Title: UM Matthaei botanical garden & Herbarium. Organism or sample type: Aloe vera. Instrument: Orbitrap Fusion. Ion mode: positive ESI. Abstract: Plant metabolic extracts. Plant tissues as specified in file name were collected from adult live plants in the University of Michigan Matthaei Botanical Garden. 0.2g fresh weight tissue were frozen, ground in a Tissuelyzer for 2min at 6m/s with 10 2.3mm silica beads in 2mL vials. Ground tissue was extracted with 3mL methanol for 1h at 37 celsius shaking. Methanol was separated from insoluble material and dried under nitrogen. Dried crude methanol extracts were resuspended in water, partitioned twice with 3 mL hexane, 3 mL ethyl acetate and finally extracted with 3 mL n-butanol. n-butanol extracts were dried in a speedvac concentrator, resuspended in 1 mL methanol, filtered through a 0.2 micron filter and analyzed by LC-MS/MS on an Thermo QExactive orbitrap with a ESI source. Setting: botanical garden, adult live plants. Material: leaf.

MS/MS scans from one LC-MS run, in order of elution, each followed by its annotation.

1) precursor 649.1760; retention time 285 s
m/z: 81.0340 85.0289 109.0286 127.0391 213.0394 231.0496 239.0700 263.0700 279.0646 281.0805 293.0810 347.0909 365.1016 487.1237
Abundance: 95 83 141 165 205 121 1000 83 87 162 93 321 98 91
assignment: [C5H5O+] [C4H5O2+] [C6H5O2+] [C6H7O3+] [C9H9O6+] [C9H11O7+] [C15H11O3+] [C17H11O3+] [C17H11O4+] [C17H13O4+] [C18H13O4+] [C21H15O5+] [C21H17O6+] [C24H23O11+]
C30H33O16+; most likely C30H32O16 as [M+H]+. No structure assigned.

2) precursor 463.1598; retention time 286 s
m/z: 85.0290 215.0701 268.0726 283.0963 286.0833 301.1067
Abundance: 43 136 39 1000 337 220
assignment: [C4H5O2+] [C13H11O3+] - [C17H15O4+] [C16H14O5+•] [C17H17O5+]
The ion is C23H27O10+.

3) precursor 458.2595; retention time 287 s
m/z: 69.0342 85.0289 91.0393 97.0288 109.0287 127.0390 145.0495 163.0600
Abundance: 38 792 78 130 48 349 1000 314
assignment: - [C4H5O2+] [C3H7O3+] [C5H5O2+] [C6H5O2+] [C6H7O3+] [C6H9O4+] [C6H11O5+]
C19H40NO11+; most likely C19H36O11 as [M+NH4]+. No structure assigned.
Possible structures for C19H36O11 [M+NH4]+ (probability): CCCCCCCOC1OC(CO)C(OC2OC(CO)C(O)C(O)C2O)C(O)C1O 0.30; CCCCCCCOC1OC(COC2OC(CO)C(O)C(O)C2O)C(O)C(O)C1O (in silico) 0.06; something else 0.64

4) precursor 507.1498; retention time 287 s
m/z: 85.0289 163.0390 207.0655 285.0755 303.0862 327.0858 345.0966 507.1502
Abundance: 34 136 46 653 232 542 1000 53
assignment: - [C9H7O3+] [C11H11O4+] [C16H13O5+] [C16H15O6+] [C18H15O6+] [C18H17O7+] [precursor]
The ion is C24H27O12+.

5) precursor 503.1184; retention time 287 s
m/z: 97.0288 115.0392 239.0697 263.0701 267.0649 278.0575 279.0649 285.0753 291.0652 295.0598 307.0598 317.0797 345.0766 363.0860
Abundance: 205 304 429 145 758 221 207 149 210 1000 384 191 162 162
assignment: [C5H5O2+] [C5H7O3+] [C15H11O3+] [C17H11O3+] [C16H11O4+] [C17H10O4+•] [C17H11O4+] [C16H13O5+] [C18H11O4+] [C17H11O5+] [C18H11O5+] [C20H13O4+] [C21H13O5+] [C21H15O6+]
The ion is C24H23O12+.

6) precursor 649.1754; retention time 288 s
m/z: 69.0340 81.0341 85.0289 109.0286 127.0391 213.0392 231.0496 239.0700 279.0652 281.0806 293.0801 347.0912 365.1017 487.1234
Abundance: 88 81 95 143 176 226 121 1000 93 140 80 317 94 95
assignment: [C4H5O+] [C5H5O+] [C4H5O2+] [C6H5O2+] [C6H7O3+] [C9H9O6+] [C9H11O7+] [C15H11O3+] [C17H11O4+] [C17H13O4+] [C18H13O4+] [C21H15O5+] [C21H17O6+] [C24H23O11+]
C30H33O16+; most likely C30H32O16 as [M+H]+. No structure assigned.

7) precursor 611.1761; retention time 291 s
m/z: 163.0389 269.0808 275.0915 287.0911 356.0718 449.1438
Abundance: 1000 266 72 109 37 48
Not annotated.

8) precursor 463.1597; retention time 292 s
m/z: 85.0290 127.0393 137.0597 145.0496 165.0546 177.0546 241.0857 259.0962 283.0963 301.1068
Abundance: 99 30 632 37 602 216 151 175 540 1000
assignment: [C4H5O2+] - [C8H9O2+] - [C9H9O3+] [C10H9O3+] [C15H13O3+] [C15H15O4+] [C17H15O4+] [C17H17O5+]
The ion is C23H27O10+.
